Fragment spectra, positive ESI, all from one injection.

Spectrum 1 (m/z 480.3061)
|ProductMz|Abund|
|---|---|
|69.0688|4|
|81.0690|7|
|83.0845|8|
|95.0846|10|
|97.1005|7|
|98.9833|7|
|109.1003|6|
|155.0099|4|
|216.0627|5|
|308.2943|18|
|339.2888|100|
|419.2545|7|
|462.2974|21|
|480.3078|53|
Level 3: LPE 18:1 | C23H46NO7P | [M+H]+. RT = 12.0 min.
Peak formulas, by exact mass: 69.0688: C5H9+; 81.0690: C6H9+; 83.0845: C6H11+; 95.0846: C7H11+; 97.1005: C7H13+; 98.9833: H4O4P+; 109.1003: C8H13+; 155.0099: C3H8O5P+; 308.2943: C20H38NO+ loss of C3H9O6P; 339.2888: C21H39O3+ loss of C2H8NO4P; 419.2545: C21H40O6P+ loss of C2H7NO; 462.2974: C23H45NO6P+ loss of H2O; 480.3078: C23H47NO7P+ precursor

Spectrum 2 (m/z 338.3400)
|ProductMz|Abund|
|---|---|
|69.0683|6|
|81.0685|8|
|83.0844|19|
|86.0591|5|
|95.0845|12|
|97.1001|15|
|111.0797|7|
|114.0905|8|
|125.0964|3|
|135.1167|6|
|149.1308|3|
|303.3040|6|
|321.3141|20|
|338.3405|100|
Tentative: FA 22:1 amide (C22H43NO, [M+H]+). RT = 18.0 min.
Peak formulas, by exact mass: 69.0683: C5H9+; 81.0685: C6H9+; 83.0844: C6H11+; 86.0591: C4H8NO+; 95.0845: C7H11+; 97.1001: C7H13+; 111.0797: C7H11O+; 114.0905: C6H12NO+; 125.0964: C8H13O+; 135.1167: C10H15+; 149.1308: C11H17+ loss of C11H27NO; 303.3040: C22H39+ loss of H2O + NH3; 321.3141: C22H41O+ loss of NH3; 338.3405: C22H44NO+ precursor

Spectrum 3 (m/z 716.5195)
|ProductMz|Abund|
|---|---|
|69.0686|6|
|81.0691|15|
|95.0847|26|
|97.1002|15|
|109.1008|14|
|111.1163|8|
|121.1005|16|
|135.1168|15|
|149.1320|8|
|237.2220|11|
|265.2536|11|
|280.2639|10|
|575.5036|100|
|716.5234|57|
PE 34:2, C39H74NO8P, [M+H]+; phosphatidylethanolamine by its class-specific fragments. RT = 21.7 min.
Peak formulas, by exact mass: 69.0686: C5H9+; 81.0691: C6H9+; 95.0847: C7H11+; 97.1002: C7H13+; 109.1008: C8H13+; 111.1163: C8H15+; 121.1005: C9H13+; 135.1168: C10H15+; 149.1320: C11H17+; 716.5234: C39H75NO8P+ precursor

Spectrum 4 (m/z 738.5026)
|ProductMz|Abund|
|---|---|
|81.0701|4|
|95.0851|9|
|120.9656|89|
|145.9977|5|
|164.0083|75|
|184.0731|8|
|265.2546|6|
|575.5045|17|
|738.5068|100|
Not annotated. RT = 21.3 min

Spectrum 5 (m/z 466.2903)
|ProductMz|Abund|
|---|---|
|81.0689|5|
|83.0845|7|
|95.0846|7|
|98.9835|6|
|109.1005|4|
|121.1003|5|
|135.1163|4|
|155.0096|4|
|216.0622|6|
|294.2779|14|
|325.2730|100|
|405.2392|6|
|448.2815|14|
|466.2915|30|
Fragments are those of a lysophosphatidylethanolamine. Mass fits LPE 17:1, C22H44NO7P, as [M+H]+. RT = 11.5 min.
Peak formulas, by exact mass: 81.0689: C6H9+; 83.0845: C6H11+; 95.0846: C7H11+; 98.9835: H4O4P+; 121.1003: C9H13+; 135.1163: C10H15+; 294.2779: C19H36NO+ loss of C3H9O6P; 325.2730: C20H37O3+ loss of C2H8NO4P; 405.2392: C20H38O6P+ loss of C2H7NO; 448.2815: C22H43NO6P+ loss of H2O; 466.2915: C22H45NO7P+ precursor

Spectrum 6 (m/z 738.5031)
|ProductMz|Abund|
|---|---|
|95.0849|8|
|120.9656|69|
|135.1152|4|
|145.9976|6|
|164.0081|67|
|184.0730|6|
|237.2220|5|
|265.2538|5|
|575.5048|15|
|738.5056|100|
Not annotated. RT = 21.4 min

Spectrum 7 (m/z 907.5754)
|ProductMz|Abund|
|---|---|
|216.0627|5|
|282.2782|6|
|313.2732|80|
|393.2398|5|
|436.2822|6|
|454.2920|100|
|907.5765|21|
The ion is C42H89N2O14P2+. Likely class: Glycerophospholipids. Estimated probability 0.99. RT = 11.6 min.
Peak formulas, by exact mass: 282.2782: C18H36NO+; 907.5765: C42H89N2O14P2+ precursor

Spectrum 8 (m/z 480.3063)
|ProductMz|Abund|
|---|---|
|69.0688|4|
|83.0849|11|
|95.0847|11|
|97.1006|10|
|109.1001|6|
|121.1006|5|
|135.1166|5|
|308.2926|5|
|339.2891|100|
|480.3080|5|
[M+H]+ of LPE 18:1, C23H46NO7P (rule-based lipid annotation). The chain is known only by its carbons and double bonds. RT = 11.8 min.
Peak formulas, by exact mass: 83.0849: C6H11+; 95.0847: C7H11+; 97.1006: C7H13+; 109.1001: C8H13+; 121.1006: C9H13+; 135.1166: C10H15+; 308.2926: C20H38NO+ loss of C3H9O6P; 339.2891: C21H39O3+ loss of C2H8NO4P; 480.3080: C23H47NO7P+ precursor

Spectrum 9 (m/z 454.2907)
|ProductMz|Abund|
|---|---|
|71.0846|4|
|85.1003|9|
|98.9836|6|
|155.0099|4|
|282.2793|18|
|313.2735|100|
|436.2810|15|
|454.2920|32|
LPE 16:0, C21H44NO7P, [M+H]+; lysophosphatidylethanolamine by its class-specific fragments. RT = 11.9 min.
Peak formulas, by exact mass: 85.1003: C6H13+; 98.9836: H4O4P+; 313.2735: C19H37O3+ loss of C2H8NO4P; 436.2810: C21H43NO6P+ loss of H2O; 454.2920: C21H45NO7P+ precursor

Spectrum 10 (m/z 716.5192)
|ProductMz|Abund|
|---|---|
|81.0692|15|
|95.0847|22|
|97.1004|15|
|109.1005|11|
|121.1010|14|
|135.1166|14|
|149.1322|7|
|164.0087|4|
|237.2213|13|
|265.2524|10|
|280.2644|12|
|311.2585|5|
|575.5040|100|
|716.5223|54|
[M+H]+ of PE 34:2, C39H74NO8P (rule-based lipid annotation). RT = 21.5 min.
Peak formulas, by exact mass: 81.0692: C6H9+; 95.0847: C7H11+; 97.1004: C7H13+; 109.1005: C8H13+; 121.1010: C9H13+; 135.1166: C10H15+; 149.1322: C11H17+; 164.0087: C4H7NO4P+; 237.2213: C16H29O+; 265.2524: C18H33O+; 716.5223: C39H75NO8P+ precursor

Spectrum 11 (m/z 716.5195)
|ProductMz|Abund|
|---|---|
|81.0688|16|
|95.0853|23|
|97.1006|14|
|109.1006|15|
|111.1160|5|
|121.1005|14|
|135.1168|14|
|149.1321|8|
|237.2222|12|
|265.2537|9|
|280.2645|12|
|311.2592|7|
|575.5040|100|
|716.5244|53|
Fragments are those of a phosphatidylethanolamine. Mass fits PE 34:2, C39H74NO8P, as [M+H]+. Sum composition; the individual chains are not resolved. RT = 21.7 min.
Peak formulas, by exact mass: 81.0688: C6H9+; 95.0853: C7H11+; 97.1006: C7H13+; 109.1006: C8H13+; 111.1160: C8H15+; 121.1005: C9H13+; 135.1168: C10H15+; 149.1321: C11H17+; 716.5244: C39H75NO8P+ precursor

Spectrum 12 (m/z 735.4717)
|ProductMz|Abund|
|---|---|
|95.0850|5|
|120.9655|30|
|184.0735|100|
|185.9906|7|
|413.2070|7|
Unassigned. RT = 21.7 min

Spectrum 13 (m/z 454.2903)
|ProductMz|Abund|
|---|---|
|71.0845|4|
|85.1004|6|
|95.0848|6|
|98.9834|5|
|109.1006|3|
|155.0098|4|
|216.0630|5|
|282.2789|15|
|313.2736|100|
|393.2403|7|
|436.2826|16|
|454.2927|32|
[M+H]+ of LPE 16:0, C21H44NO7P (rule-based lipid annotation). RT = 11.7 min.
Peak formulas, by exact mass: 85.1004: C6H13+; 95.0848: C7H11+; 98.9834: H4O4P+; 282.2789: C18H36NO+ loss of C3H9O6P; 313.2736: C19H37O3+ loss of C2H8NO4P; 454.2927: C21H45NO7P+ precursor

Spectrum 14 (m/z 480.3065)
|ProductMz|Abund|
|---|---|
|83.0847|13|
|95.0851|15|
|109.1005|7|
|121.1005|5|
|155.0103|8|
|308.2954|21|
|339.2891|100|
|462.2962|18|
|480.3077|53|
[M+H]+ of LPE 18:1, C23H46NO7P (rule-based lipid annotation). RT = 12.2 min.
Peak formulas, by exact mass: 83.0847: C6H11+; 95.0851: C7H11+; 109.1005: C8H13+; 121.1005: C9H13+; 339.2891: C21H39O3+ loss of C2H8NO4P; 462.2962: C23H45NO6P+ loss of H2O; 480.3077: C23H47NO7P+ precursor

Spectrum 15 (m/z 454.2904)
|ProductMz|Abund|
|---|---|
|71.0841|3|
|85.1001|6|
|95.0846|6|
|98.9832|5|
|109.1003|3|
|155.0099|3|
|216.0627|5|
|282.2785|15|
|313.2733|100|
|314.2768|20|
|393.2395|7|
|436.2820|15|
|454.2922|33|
Lipid: LPE 16:0 (C21H44NO7P, [M+H]+). RT = 11.7 min.
Peak formulas, by exact mass: 85.1001: C6H13+; 95.0846: C7H11+; 98.9832: H4O4P+; 282.2785: C18H36NO+ loss of C3H9O6P; 313.2733: C19H37O3+ loss of C2H8NO4P; 393.2395: C19H38O6P+ loss of C2H7NO; 436.2820: C21H43NO6P+ loss of H2O; 454.2922: C21H45NO7P+ precursor

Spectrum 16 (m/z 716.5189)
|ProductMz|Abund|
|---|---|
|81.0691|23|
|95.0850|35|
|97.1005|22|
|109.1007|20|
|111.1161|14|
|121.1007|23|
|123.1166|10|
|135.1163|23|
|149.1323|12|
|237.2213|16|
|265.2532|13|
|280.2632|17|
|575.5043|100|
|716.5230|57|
Level 3: PE 34:2 | C39H74NO8P | [M+H]+. Sum composition; the individual chains are not resolved. RT = 21.5 min.
Peak formulas, by exact mass: 81.0691: C6H9+; 95.0850: C7H11+; 97.1005: C7H13+; 109.1007: C8H13+; 111.1161: C8H15+; 121.1007: C9H13+; 123.1166: C9H15+; 135.1163: C10H15+; 149.1323: C11H17+; 280.2632: C18H34NO+; 716.5230: C39H75NO8P+ precursor

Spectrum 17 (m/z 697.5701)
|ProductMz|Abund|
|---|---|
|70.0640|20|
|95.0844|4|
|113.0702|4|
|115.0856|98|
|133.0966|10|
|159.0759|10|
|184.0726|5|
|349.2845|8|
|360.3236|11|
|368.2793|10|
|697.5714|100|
The ion is C40H77N2O7+. Likely class: Carboxylic acids and derivatives. Estimated probability 0.97. RT = 18.0 min.
Peak formulas, by exact mass: 70.0640: C4H8N+; 115.0856: C5H11N2O+; 133.0966: C5H13N2O2+; 159.0759: C6H11N2O3+; 360.3236: C24H42NO+; 697.5714: C40H77N2O7+ precursor

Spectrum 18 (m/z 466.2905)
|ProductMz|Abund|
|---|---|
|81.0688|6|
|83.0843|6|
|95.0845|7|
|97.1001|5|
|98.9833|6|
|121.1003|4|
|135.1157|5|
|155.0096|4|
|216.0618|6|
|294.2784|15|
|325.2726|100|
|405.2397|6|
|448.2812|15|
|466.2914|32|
Level 3: LPE 17:1 | C22H44NO7P | [M+H]+. Double-bond position and branching are not determined. RT = 11.5 min.
Peak formulas, by exact mass: 81.0688: C6H9+; 83.0843: C6H11+; 95.0845: C7H11+; 97.1001: C7H13+; 98.9833: H4O4P+; 121.1003: C9H13+; 135.1157: C10H15+; 216.0618: C5H15NO6P+; 294.2784: C19H36NO+ loss of C3H9O6P; 325.2726: C20H37O3+ loss of C2H8NO4P; 405.2397: C20H38O6P+ loss of C2H7NO; 448.2812: C22H43NO6P+ loss of H2O; 466.2914: C22H45NO7P+ precursor

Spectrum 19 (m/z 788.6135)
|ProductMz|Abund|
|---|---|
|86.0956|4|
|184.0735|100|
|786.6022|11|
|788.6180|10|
C44H87NO8P+; most likely C44H86NO8P as [M+H]+. No structure assigned. Estimated probability 0.91. RT = 21.4 min.
Peak formulas, by exact mass: 86.0956: C5H12N+; 788.6180: C44H87NO8P+ precursor

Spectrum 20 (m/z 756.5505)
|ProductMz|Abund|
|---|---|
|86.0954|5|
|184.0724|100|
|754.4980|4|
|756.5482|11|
C42H79NO8P+; most likely C42H78NO8P as [M+H]+. No structure assigned. Estimated probability 0.90. RT = 19.0 min.
Peak formulas, by exact mass: 86.0954: C5H12N+; 756.5482: C42H79NO8P+ precursor

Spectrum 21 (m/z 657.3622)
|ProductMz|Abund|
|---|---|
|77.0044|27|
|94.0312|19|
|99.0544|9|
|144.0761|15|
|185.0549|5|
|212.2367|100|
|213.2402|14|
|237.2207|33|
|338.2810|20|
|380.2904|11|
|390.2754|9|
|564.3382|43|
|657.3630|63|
Unassigned. RT = 10.1 min

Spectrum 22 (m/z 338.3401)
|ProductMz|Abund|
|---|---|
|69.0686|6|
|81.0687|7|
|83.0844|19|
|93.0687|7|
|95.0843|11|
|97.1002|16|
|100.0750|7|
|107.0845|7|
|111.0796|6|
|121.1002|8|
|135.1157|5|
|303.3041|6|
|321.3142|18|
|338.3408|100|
Level 3: C22H43NO | [M+H]+ | FA 22:1 amide or isomer. RT = 17.9 min.
Peak formulas, by exact mass: 69.0686: C5H9+; 81.0687: C6H9+; 83.0844: C6H11+; 93.0687: C7H9+; 95.0843: C7H11+; 97.1002: C7H13+; 100.0750: C5H10NO+; 107.0845: C8H11+; 111.0796: C7H11O+; 121.1002: C9H13+; 135.1157: C10H15+; 303.3041: C22H39+ loss of H2O + NH3; 321.3142: C22H41O+ loss of NH3; 338.3408: C22H44NO+ precursor

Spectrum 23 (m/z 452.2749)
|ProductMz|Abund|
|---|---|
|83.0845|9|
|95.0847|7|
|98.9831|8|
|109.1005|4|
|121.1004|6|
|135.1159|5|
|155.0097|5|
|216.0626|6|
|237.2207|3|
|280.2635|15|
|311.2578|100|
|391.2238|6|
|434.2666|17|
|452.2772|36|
Fragments are those of a lysophosphatidylethanolamine. Mass fits LPE 16:1, C21H42NO7P, as [M+H]+. RT = 10.9 min.
Peak formulas, by exact mass: 83.0845: C6H11+; 95.0847: C7H11+; 98.9831: H4O4P+; 121.1004: C9H13+; 135.1159: C10H15+; 155.0097: C3H8O5P+; 311.2578: C19H35O3+ loss of C2H8NO4P; 391.2238: C19H36O6P+ loss of C2H7NO; 452.2772: C21H43NO7P+ precursor

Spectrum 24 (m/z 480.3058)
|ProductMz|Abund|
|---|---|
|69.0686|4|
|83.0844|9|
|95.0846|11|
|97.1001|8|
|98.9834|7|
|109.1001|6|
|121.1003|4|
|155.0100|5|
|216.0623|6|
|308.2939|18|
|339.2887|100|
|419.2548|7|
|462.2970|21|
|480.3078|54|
Lipid: LPE 18:1 (C23H46NO7P, [M+H]+). RT = 11.9 min.
Peak formulas, by exact mass: 83.0844: C6H11+; 95.0846: C7H11+; 97.1001: C7H13+; 98.9834: H4O4P+; 109.1001: C8H13+; 121.1003: C9H13+; 155.0100: C3H8O5P+; 308.2939: C20H38NO+ loss of C3H9O6P; 339.2887: C21H39O3+ loss of C2H8NO4P; 419.2548: C21H40O6P+ loss of C2H7NO; 462.2970: C23H45NO6P+ loss of H2O; 480.3078: C23H47NO7P+ precursor

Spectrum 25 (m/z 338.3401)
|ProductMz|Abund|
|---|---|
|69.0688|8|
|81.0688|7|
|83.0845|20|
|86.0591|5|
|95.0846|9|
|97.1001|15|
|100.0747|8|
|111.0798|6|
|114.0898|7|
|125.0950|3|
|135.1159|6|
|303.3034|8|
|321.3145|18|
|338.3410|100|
C22H43NO, [M+H]+: FA 22:1 amide or an isomer (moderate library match). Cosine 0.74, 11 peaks. RT = 18.0 min.
Peak formulas, by exact mass: 69.0688: C5H9+; 81.0688: C6H9+; 83.0845: C6H11+; 95.0846: C7H11+; 97.1001: C7H13+; 100.0747: C5H10NO+; 114.0898: C6H12NO+; 135.1159: C10H15+; 303.3034: C22H39+ loss of H2O + NH3; 321.3145: C22H41O+ loss of NH3; 338.3410: C22H44NO+ precursor

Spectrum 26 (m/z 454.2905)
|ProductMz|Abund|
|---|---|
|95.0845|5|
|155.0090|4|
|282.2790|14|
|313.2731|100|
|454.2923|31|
Lipid: LPE 16:0 (C21H44NO7P, [M+H]+). RT = 11.9 min.
Peak formulas, by exact mass: 95.0845: C7H11+; 282.2790: C18H36NO+ loss of C3H9O6P; 313.2731: C19H37O3+ loss of C2H8NO4P; 454.2923: C21H45NO7P+ precursor

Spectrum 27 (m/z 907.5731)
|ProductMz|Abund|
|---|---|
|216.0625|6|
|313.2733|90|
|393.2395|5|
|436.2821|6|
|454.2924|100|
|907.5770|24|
The ion is C42H89N2O14P2+. Estimated probability 1.00. RT = 11.6 min

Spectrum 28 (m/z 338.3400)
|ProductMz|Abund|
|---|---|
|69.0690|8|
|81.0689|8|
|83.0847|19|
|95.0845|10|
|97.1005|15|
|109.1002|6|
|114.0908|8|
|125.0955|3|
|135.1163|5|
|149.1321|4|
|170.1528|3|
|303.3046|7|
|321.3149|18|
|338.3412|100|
Tentative: FA 22:1 amide (C22H43NO, [M+H]+). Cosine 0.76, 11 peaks. RT = 17.7 min.
Peak formulas, by exact mass: 69.0690: C5H9+; 81.0689: C6H9+; 83.0847: C6H11+; 95.0845: C7H11+; 97.1005: C7H13+; 109.1002: C8H13+; 114.0908: C6H12NO+; 135.1163: C10H15+; 149.1321: C11H17+ loss of C11H27NO; 303.3046: C22H39+ loss of H2O + NH3; 321.3149: C22H41O+ loss of NH3; 338.3412: C22H44NO+ precursor

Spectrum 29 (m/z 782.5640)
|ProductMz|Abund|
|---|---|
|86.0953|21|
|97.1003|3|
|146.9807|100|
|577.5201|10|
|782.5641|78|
Lipid PC O-34:2;O (C42H82NO8P, [M+Na]+); chains and positions are not fixed. Estimated probability 1.00. RT = 19.4 min.
Peak formulas, by exact mass: 86.0953: C5H12N+; 146.9807: C2H5NaO4P+; 782.5641: C42H82NNaO8P+ precursor

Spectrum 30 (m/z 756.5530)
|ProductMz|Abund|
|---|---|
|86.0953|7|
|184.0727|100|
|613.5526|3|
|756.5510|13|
C42H79NO8P+; most likely C42H78NO8P as [M+H]+. No structure assigned. Likely class: Glycerophospholipids. Estimated probability 0.93. RT = 18.7 min.
Peak formulas, by exact mass: 86.0953: C5H12N+; 756.5510: C42H79NO8P+ precursor

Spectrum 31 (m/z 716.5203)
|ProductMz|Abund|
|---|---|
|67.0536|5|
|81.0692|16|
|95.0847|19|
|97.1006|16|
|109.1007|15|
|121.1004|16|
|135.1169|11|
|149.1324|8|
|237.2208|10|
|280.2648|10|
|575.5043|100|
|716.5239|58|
phosphatidylethanolamine; PE 34:2; C39H74NO8P; [M+H]+. RT = 21.2 min.
Peak formulas, by exact mass: 67.0536: C5H7+; 81.0692: C6H9+; 95.0847: C7H11+; 97.1006: C7H13+; 109.1007: C8H13+; 121.1004: C9H13+; 135.1169: C10H15+; 149.1324: C11H17+; 237.2208: C16H29O+; 716.5239: C39H75NO8P+ precursor

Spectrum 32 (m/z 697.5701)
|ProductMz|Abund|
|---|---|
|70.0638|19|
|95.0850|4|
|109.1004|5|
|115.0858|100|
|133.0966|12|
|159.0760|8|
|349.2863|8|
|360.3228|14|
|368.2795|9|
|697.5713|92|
The ion is C40H77N2O7+. Likely class: Carboxylic acids and derivatives. Estimated probability 0.97. RT = 18.0 min.
Peak formulas, by exact mass: 70.0638: C4H8N+; 109.1004: C8H13+; 115.0858: C5H11N2O+; 133.0966: C5H13N2O2+; 159.0760: C6H11N2O3+; 349.2863: C26H37+; 360.3228: C24H42NO+; 697.5713: C40H77N2O7+ precursor

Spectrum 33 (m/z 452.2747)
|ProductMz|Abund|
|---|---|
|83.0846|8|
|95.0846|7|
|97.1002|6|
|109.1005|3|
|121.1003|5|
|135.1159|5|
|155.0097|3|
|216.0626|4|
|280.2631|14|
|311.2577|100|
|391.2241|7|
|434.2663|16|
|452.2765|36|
[M+H]+ of LPE 16:1, C21H42NO7P (rule-based lipid annotation). RT = 10.8 min.
Peak formulas, by exact mass: 83.0846: C6H11+; 95.0846: C7H11+; 97.1002: C7H13+; 121.1003: C9H13+; 135.1159: C10H15+; 280.2631: C18H34NO+ loss of C3H9O6P; 311.2577: C19H35O3+ loss of C2H8NO4P; 391.2241: C19H36O6P+ loss of C2H7NO; 434.2663: C21H41NO6P+ loss of H2O; 452.2765: C21H43NO7P+ precursor

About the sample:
Source: Mus musculus
Acquired on: impact II
Preparation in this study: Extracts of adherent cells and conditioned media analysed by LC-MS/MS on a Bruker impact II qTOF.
Time: 0 h post exposure
Material: cells
Strain: LA-4
Data set: Burkholderia thailandensis-exposed Murine Airway Epithelial and Murine Macrophage Cells and Monocultures
Accession: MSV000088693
